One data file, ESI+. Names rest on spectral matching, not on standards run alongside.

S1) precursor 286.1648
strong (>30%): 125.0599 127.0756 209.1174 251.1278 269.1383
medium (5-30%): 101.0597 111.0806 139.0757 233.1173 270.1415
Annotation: Ion C14H24NO5+, likely [M+NH4]+ of C14H20O5; structure open. It comes off at 3.0 min.
Candidates for C14H20O5 [M+NH4]+, with the chance of each: CC1(C2CCC(C3(C)CCC(=O)O3)O2)CCC(=O)O1: 47%; none of these: 53%
Fragment ions: 101.0597 C5H9O2+; 111.0806 C7H11O+; 125.0599 C7H9O2+; 127.0756 C7H11O2+; 139.0757 C8H11O2+; 209.1174 C12H17O3+; 233.1173 C14H17O3+; 251.1278 C14H19O4+; 269.1383 C14H21O5+

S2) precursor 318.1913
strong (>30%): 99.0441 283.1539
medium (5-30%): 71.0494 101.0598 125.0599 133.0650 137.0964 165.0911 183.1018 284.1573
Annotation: Ion C15H28NO6+, likely [M+NH4]+ of C15H24O6; structure open. It comes off at 3.0 min.
Fragment ions: 71.0494 C4H7O+; 99.0441 C5H7O2+; 101.0598 C5H9O2+; 125.0599 C7H9O2+; 133.0650 C9H9O+; 137.0964 C9H13O+; 165.0911 C10H13O2+; 183.1018 C10H15O3+; 283.1539 C15H23O5+

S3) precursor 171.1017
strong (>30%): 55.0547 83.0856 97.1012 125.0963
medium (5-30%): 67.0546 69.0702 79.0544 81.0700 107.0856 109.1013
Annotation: The ion is C9H15O3+. Likely class: Lactones. It comes off at 3.0 min.
Fragment ions: 55.0547 C4H7+; 67.0546 C5H7+; 69.0702 C5H9+; 79.0544 C6H7+; 81.0700 C6H9+; 83.0856 C6H11+; 97.1012 C7H13+; 107.0856 C8H11+; 109.1013 C8H13+; 125.0963 C8H13O+

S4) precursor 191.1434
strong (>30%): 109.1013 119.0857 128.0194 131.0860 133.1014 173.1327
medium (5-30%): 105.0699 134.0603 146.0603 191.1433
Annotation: The ion is C13H19O+. It comes off at 3.0 min.
Fragment ions: 105.0699 C8H9+; 109.1013 C8H13+; 119.0857 C9H11+; 131.0860 C10H11+; 133.1014 C10H13+; 173.1327 C13H17+; 191.1433 precursor

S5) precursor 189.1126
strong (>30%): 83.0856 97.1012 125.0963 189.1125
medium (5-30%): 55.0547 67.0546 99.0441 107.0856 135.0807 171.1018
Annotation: C9H16O4, seen as [M+H]+. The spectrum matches Azelaic acid, O=C(O)CCCCCCCC(=O)O (MSI level 2). Lipid shorthand: FA 9:1;O2. (Lipids and lipid-like molecules > Fatty Acyls). It comes off at 3.1 min.
Fragment ions: 55.0547 C4H7+; 67.0546 C5H7+; 83.0856 C6H11+; 97.1012 C7H13+; 107.0856 C8H11+; 125.0963 C8H13O+; 135.0807 C9H11O+; 171.1018 C9H15O3+; 189.1125 precursor

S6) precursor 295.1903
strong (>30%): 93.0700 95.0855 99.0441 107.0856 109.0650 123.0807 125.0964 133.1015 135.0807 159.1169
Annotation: Ion C17H27O4+, likely [M+H]+ of C17H26O4; structure open. It comes off at 3.1 min.
Fragment ions: 93.0700 C7H9+; 95.0855 C7H11+; 99.0441 C5H7O2+; 107.0856 C8H11+; 109.0650 C7H9O+; 123.0807 C8H11O+; 125.0964 C8H13O+; 133.1015 C10H13+; 135.0807 C9H11O+; 159.1169 C12H15+

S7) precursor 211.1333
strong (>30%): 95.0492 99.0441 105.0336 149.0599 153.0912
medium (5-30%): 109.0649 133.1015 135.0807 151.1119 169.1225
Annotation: The ion is C12H19O3+. It comes off at 3.1 min.
Fragment ions: 95.0492 C6H7O+; 99.0441 C5H7O2+; 105.0336 C7H5O+; 109.0649 C7H9O+; 133.1015 C10H13+; 135.0807 C9H11O+; 149.0599 C9H9O2+; 151.1119 C10H15O+; 153.0912 C9H13O2+; 169.1225 C10H17O2+

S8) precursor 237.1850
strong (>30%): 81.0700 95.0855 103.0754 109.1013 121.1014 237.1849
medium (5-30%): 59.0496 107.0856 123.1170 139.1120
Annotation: Ion C15H25O2+, likely [M+H]+ of C15H24O2; structure open. It comes off at 3.2 min.
Fragment ions: 59.0496 C3H7O+; 81.0700 C6H9+; 95.0855 C7H11+; 103.0754 C5H11O2+; 107.0856 C8H11+; 109.1013 C8H13+; 121.1014 C9H13+; 123.1170 C9H15+; 139.1120 C9H15O+; 237.1849 precursor

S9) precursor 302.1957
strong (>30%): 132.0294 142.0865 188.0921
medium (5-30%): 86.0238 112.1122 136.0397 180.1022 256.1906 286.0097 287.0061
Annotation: Ion C15H28NO5+, likely [M+H]+ of C15H27NO5; structure open. It comes off at 3.2 min.
Fragment ions: 86.0238 C3H4NO2+; 112.1122 C7H14N+; 132.0294 C4H6NO4+; 136.0397 C7H6NO2+; 142.0865 C7H12NO2+; 188.0921 C8H14NO4+; 256.1906 C14H26NO3+

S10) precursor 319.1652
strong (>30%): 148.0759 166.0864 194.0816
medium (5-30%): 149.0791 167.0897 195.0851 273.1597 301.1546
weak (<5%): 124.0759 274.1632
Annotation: Ion C17H23N2O4+, likely [M+H]+ of C17H22N2O4; structure open. It comes off at 3.2 min.
Fragment ions: 124.0759 C7H10NO+; 148.0759 C9H10NO+; 166.0864 C9H12NO2+; 194.0816 C10H12NO3+; 273.1597 C16H21N2O2+; 301.1546 C17H21N2O3+

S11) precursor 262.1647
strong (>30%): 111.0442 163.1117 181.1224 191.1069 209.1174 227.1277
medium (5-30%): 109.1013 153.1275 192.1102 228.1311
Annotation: Ion C12H24NO5+, likely [M+NH4]+ of C12H20O5; structure open. It comes off at 3.2 min.
Candidates for C12H20O5 [M+NH4]+, with the chance of each: 4-Oxododecanedioic acid, O=C(O)CCCCCCCC(=O)CCC(=O)O: 30%; 6-Oxododecanedioic acid, O=C(O)CCCCCC(=O)CCCCC(=O)O: 4%; none of these: 66%
Fragment ions: 109.1013 C8H13+; 111.0442 C6H7O2+; 153.1275 C10H17O+; 163.1117 C11H15O+; 181.1224 C11H17O2+; 191.1069 C12H15O2+; 209.1174 C12H17O3+; 227.1277 C12H19O4+

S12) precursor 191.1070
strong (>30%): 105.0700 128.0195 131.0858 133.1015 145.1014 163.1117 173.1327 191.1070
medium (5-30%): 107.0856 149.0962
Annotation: The ion is C12H15O2+. Possibly formed in the source. It comes off at 3.3 min.
Fragment ions: 105.0700 C8H9+; 107.0856 C8H11+; 131.0858 C10H11+; 133.1015 C10H13+; 145.1014 C11H13+; 149.0962 C10H13O+; 163.1117 C11H15O+; 191.1070 precursor

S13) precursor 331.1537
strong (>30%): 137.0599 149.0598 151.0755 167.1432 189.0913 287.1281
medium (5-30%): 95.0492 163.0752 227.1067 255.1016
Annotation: The ion is C19H23O5+. It comes off at 3.3 min.
Fragment ions: 95.0492 C6H7O+; 137.0599 C8H9O2+; 149.0598 C9H9O2+; 151.0755 C9H11O2+; 163.0752 C10H11O2+; 167.1432 C11H19O+; 189.0913 C12H13O2+; 227.1067 C15H15O2+; 255.1016 C16H15O3+; 287.1281 C17H19O4+

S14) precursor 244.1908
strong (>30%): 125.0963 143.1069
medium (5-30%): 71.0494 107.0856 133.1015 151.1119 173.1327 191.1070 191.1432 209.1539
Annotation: Ion C13H26NO3+, likely [M+NH4]+ of C13H22O3; structure open. It comes off at 3.3 min.
Fragment ions: 71.0494 C4H7O+; 107.0856 C8H11+; 125.0963 C8H13O+; 133.1015 C10H13+; 143.1069 C8H15O2+; 151.1119 C10H15O+; 173.1327 C13H17+; 191.1432 C13H19O+; 209.1539 C13H21O2+

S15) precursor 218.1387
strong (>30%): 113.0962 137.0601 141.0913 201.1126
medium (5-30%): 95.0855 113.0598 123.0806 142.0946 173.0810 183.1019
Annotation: The ion is C10H20NO4+. It comes off at 3.3 min.
Fragment ions: 95.0855 C7H11+; 113.0598 C6H9O2+; 113.0962 C7H13O+; 123.0806 C8H11O+; 137.0601 C8H9O2+; 141.0913 C8H13O2+; 173.0810 C8H13O4+; 183.1019 C10H15O3+; 201.1126 C10H17O4+

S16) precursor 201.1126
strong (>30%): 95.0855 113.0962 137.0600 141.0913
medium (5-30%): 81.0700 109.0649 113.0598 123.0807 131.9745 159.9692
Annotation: Tentative composition C10H17O4+. It comes off at 3.3 min.
Fragment ions: 81.0700 C6H9+; 95.0855 C7H11+; 109.0649 C7H9O+; 113.0598 C6H9O2+; 113.0962 C7H13O+; 123.0807 C8H11O+; 137.0600 C8H9O2+; 141.0913 C8H13O2+

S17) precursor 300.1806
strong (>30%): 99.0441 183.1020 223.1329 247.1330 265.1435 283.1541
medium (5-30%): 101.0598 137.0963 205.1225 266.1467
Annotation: Ion C15H26NO5+, likely [M+NH4]+ of C15H22O5; structure open. It comes off at 3.3 min.
Fragment ions: 99.0441 C5H7O2+; 101.0598 C5H9O2+; 137.0963 C9H13O+; 183.1020 C10H15O3+; 205.1225 C13H17O2+; 223.1329 C13H19O3+; 247.1330 C15H19O3+; 265.1435 C15H21O4+; 283.1541 C15H23O5+

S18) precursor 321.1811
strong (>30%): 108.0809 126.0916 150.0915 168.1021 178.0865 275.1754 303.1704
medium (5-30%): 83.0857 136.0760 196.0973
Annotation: The ion is C17H25N2O4+. It comes off at 3.3 min.
Fragment ions: 83.0857 C6H11+; 108.0809 C7H10N+; 126.0916 C7H12NO+; 136.0760 C8H10NO+; 150.0915 C9H12NO+; 168.1021 C9H14NO2+; 178.0865 C10H12NO2+; 196.0973 C10H14NO3+; 275.1754 C16H23N2O2+; 303.1704 C17H23N2O3+

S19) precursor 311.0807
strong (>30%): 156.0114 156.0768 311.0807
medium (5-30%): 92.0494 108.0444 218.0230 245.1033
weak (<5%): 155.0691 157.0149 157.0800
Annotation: [M+H]+ of Sulfadimethoxine (C12H14N4O4S); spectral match. COc1cc(NS(=O)(=O)c2ccc(N)cc2)nc(OC)n1 Could also be Sulfadoxine (COc1ncnc(NS(=O)(=O)c2ccc(N)cc2)c1OC). It comes off at 3.4 min.
Fragment ions: 92.0494 C6H6N+; 108.0444 C6H6NO+; 156.0114 C6H6NO2S+; 156.0768 C6H10N3O2+; 218.0230 C6H8N3O4S+; 245.1033 C12H13N4O2+; 311.0807 precursor

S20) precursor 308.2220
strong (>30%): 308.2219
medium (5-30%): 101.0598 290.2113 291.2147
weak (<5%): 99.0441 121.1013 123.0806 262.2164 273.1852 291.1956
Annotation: The ion is C18H30NO3+. It comes off at 3.5 min.
Fragment ions: 99.0441 C5H7O2+; 101.0598 C5H9O2+; 121.1013 C9H13+; 123.0806 C8H11O+; 262.2164 C17H28NO+; 273.1852 C18H25O2+; 290.2113 C18H28NO2+; 291.1956 C18H27O3+; 308.2219 precursor
